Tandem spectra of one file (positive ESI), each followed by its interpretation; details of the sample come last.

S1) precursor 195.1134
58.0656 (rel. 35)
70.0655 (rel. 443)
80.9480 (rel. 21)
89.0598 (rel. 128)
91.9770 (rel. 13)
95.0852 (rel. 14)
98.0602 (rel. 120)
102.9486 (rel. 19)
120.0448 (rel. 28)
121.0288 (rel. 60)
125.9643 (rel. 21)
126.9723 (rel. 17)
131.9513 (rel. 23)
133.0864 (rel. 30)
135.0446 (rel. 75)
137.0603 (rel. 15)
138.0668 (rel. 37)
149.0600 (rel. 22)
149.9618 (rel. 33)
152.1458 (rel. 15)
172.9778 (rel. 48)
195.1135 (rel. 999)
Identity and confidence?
C10H15N2O2+; most likely C10H14N2O2 as [M+H]+. No structure assigned. Class: Carboxylic acids and derivatives. tR 0.8 min.
Structure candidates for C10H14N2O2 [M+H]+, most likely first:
- O=C1C2CCCN2C(=O)C2CCCN12 50%
- C=CCC1NC(=O)C2CCCN2C1=O 4%
- O=C1NC2(CCC2)C(=O)N2CCCC12 3%
- other 43%
Peak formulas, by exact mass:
- 195.1135: C10H15N2O2+ (precursor)
- 149.0600: C9H9O2+ (loss of CH6N2)
- 135.0446: C8H7O2+ (loss of C2H8N2)
- 121.0288: C7H5O2+ (loss of C3H10N2)
- 120.0448: C7H6NO+ (loss of C3H9NO)
- 98.0602: C5H8NO+ (loss of C5H7NO)
- 70.0655: C4H8N+
- 58.0656: C3H8N+

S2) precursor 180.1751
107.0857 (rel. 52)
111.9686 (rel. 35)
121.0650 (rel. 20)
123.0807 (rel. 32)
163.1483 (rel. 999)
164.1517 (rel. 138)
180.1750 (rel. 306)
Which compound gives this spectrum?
Ion formula C12H22N+; adduct and structure open. Class: Organonitrogen compounds. tR 3.0 min.
Peak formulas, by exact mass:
- 180.1750: C12H22N+ (precursor)
- 163.1483: C12H19+ (loss of NH3)
- 107.0857: C8H11+ (loss of C4H11N)

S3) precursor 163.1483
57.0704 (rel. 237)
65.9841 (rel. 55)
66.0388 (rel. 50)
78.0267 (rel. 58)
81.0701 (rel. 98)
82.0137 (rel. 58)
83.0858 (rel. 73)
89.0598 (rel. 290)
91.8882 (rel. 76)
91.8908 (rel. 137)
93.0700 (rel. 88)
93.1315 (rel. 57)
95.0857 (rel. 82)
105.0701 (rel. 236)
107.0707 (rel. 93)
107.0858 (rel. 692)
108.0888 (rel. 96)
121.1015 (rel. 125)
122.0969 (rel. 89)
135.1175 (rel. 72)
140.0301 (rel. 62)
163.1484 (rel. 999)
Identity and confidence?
Ion formula C12H19+; adduct and structure open. tR 3.0 min.
Peak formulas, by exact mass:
- 163.1484: C12H19+ (precursor)
- 135.1175: C10H15+ (loss of C2H4)
- 121.1015: C9H13+ (loss of C3H6)
- 107.0858: C8H11+ (loss of C4H8)
- 105.0701: C8H9+ (loss of C4H10)
- 95.0857: C7H11+ (loss of C5H8)
- 93.0700: C7H9+ (loss of C5H10)
- 83.0858: C6H11+ (loss of C6H8)
- 81.0701: C6H9+ (loss of C6H10)
- 57.0704: C4H9+

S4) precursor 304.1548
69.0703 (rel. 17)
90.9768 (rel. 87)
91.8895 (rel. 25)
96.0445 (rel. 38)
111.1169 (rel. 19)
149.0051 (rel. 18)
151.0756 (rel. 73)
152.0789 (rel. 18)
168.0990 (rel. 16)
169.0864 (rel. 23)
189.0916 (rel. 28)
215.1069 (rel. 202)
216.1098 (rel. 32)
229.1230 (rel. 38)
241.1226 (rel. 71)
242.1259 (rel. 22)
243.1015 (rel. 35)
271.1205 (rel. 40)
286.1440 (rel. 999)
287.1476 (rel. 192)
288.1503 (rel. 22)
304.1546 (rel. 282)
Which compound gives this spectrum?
Ion formula C17H22NO4+; adduct and structure open. tR 3.1 min.
Peak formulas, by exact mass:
- 304.1546: C17H22NO4+ (precursor)
- 286.1440: C17H20NO3+ (loss of H2O)
- 241.1226: C16H17O2+ (loss of CH5NO2)
- 215.1069: C14H15O2+ (loss of C3H7NO2)
- 151.0756: C9H11O2+

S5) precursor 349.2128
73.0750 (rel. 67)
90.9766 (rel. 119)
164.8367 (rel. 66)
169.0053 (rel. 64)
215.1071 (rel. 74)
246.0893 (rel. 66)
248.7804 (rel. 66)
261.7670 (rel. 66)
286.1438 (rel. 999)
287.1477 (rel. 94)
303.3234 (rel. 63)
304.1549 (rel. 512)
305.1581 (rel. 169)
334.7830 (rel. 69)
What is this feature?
Ion formula C19H29N2O4+; adduct and structure open. tR 3.1 min.
Peak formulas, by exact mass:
- 304.1549: C17H22NO4+ (loss of C2H7N)
- 286.1438: C17H20NO3+ (loss of C2H9NO)
- 215.1071: C14H15O2+

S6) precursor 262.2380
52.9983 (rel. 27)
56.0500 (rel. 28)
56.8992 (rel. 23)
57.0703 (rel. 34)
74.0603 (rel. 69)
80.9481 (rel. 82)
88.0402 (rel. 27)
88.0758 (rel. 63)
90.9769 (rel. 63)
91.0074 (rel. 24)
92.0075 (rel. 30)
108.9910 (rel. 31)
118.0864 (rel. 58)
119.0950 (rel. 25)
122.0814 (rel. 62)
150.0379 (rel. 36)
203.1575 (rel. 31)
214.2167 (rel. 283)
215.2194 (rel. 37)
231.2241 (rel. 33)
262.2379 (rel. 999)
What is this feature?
Ion formula C14H32NO3+; adduct and structure open. Class: Organonitrogen compounds. tR 3.8 min.
Structure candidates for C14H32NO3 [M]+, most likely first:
- CCCCCCCCCC[N+](O)(CCO)CCO (in silico) 15%
- other 85%
Peak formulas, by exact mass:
- 262.2379: C14H32NO3+ (precursor)
- 214.2167: C13H28NO+ (loss of CH4O2)
- 122.0814: C4H12NO3+
- 118.0864: C5H12NO2+
- 88.0758: C4H10NO+
- 88.0402: C3H6NO2+
- 74.0603: C3H8NO+
- 57.0703: C4H9+
- 56.0500: C3H6N+

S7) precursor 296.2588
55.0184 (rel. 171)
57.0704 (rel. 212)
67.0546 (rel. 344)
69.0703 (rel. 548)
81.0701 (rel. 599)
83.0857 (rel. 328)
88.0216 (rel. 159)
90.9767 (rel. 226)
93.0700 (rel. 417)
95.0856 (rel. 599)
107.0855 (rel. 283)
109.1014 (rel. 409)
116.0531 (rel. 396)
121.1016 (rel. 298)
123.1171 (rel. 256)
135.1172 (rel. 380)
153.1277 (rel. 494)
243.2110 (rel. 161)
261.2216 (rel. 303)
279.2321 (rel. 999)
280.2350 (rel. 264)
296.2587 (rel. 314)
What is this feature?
Ion formula C18H34NO2+; adduct and structure open. tR 5.4 min.
Peak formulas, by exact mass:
- 296.2587: C18H34NO2+ (precursor)
- 279.2321: C18H31O2+ (loss of NH3)
- 261.2216: C18H29O+ (loss of H2O + NH3)
- 243.2110: C18H27+ (loss of 2 H2O + NH3)
- 153.1277: C10H17O+
- 135.1172: C10H15+
- 123.1171: C9H15+
- 121.1016: C9H13+
- 109.1014: C8H13+
- 107.0855: C8H11+
- 95.0856: C7H11+
- 93.0700: C7H9+
- 83.0857: C6H11+
- 81.0701: C6H9+
- 69.0703: C5H9+
- 67.0546: C5H7+
- 57.0704: C4H9+
- 55.0184: C3H3O+

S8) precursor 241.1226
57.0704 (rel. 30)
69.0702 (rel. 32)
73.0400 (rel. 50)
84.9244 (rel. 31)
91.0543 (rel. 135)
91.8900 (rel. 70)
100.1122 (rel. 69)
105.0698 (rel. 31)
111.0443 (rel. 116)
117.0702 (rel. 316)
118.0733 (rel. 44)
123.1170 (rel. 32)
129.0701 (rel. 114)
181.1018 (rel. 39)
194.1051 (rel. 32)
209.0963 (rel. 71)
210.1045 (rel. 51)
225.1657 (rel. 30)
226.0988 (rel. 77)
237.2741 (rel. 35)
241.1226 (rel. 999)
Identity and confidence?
Ion formula C16H17O2+; adduct and structure open. tR 5.6 min.
Peak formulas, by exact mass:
- 241.1226: C16H17O2+ (precursor)
- 226.0988: C15H14O2+•
- 210.1045: C15H14O+•
- 209.0963: C15H13O+ (loss of CH4O)
- 181.1018: C14H13+ (loss of C2H4O2)
- 129.0701: C10H9+
- 117.0702: C9H9+
- 111.0443: C6H7O2+
- 105.0698: C8H9+
- 91.0543: C7H7+
- 69.0702: C5H9+
- 57.0704: C4H9+

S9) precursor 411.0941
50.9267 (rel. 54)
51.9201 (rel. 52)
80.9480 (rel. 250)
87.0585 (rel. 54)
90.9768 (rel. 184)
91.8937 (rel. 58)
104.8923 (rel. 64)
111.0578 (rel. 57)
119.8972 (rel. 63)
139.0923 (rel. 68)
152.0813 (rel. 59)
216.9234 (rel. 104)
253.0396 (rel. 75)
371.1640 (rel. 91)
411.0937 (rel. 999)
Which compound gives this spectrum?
Unassigned. tR 5.7 min.

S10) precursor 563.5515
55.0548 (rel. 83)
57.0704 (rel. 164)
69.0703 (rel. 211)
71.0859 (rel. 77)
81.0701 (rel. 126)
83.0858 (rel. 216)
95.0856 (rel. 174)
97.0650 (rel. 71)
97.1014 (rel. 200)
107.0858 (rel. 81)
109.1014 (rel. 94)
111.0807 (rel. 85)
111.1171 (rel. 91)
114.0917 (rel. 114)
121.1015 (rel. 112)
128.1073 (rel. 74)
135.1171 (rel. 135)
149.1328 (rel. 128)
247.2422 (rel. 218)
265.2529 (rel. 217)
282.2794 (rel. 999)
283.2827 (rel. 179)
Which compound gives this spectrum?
Ion formula C36H71N2O2+; adduct and structure open. Class: Fatty Acyls. tR 6.6 min.
Peak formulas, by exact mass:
- 282.2794: C18H36NO+
- 265.2529: C18H33O+
- 247.2422: C18H31+
- 149.1328: C11H17+
- 135.1171: C10H15+
- 128.1073: C7H14NO+
- 121.1015: C9H13+
- 114.0917: C6H12NO+
- 111.1171: C8H15+
- 111.0807: C7H11O+
- 109.1014: C8H13+
- 107.0858: C8H11+
- 97.1014: C7H13+
- 97.0650: C6H9O+
- 95.0856: C7H11+
- 83.0858: C6H11+
- 81.0701: C6H9+
- 71.0859: C5H11+
- 69.0703: C5H9+
- 57.0704: C4H9+
- 55.0548: C4H7+

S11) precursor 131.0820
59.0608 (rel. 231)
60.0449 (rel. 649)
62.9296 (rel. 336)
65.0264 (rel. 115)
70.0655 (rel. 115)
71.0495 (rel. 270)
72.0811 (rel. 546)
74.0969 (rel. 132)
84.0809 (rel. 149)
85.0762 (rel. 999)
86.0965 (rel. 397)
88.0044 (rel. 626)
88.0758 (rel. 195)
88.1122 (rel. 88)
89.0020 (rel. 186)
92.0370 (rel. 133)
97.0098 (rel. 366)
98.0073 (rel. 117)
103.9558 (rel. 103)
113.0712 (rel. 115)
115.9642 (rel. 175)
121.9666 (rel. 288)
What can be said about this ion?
C5H11N2O2+; most likely C5H10N2O2 as [M+H]+. No structure assigned. tR 7.2 min.
Peak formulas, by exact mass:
- 113.0712: C5H9N2O+ (loss of H2O)
- 88.0758: C4H10NO+ (loss of HNCO)
- 85.0762: C4H9N2+ (loss of CH2O2)
- 72.0811: C4H10N+ (loss of CHNO2)
- 71.0495: C4H7O+ (loss of CH4N2O)
- 70.0655: C4H8N+ (loss of CH3NO2)
- 65.0264: C4H3N+•
- 60.0449: C2H6NO+ (loss of C3H5NO)
- 59.0608: C2H7N2+ (loss of C3H4O2)

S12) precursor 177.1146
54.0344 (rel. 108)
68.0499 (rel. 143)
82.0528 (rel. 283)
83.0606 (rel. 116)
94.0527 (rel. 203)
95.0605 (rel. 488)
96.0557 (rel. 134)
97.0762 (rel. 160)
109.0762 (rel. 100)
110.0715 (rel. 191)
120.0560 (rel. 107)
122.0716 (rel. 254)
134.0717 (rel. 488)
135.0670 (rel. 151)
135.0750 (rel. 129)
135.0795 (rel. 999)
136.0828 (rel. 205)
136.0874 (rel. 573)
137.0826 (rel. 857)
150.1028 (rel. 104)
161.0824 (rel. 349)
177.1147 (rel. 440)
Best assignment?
Ion formula C9H13N4+; adduct and structure open. tR 7.9 min.
Peak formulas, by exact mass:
- 177.1147: C9H13N4+ (precursor)
- 161.0824: C8H9N4+ (loss of CH4)
- 150.1028: C8H12N3+ (loss of HCN)
- 137.0826: C6H9N4+ (loss of C3H4)
- 136.0874: C7H10N3+ (loss of C2H3N)
- 135.0795: C7H9N3+•
- 135.0670: C6H7N4+ (loss of C3H6)
- 134.0717: C7H8N3+ (loss of C2H5N)
- 122.0716: C6H8N3+ (loss of C3H5N)
- 120.0560: C6H6N3+ (loss of C3H7N)
- 110.0715: C5H8N3+ (loss of C4H5N)
- 109.0762: C6H9N2+ (loss of C3H4N2)
- 97.0762: C5H9N2+ (loss of C4H4N2)
- 96.0557: C4H6N3+ (loss of C5H7N)
- 95.0605: C5H7N2+ (loss of C4H6N2)
- 94.0527: C5H6N2+•
- 83.0606: C4H7N2+ (loss of C5H6N2)
- 68.0499: C4H6N+
- 54.0344: C3H4N+

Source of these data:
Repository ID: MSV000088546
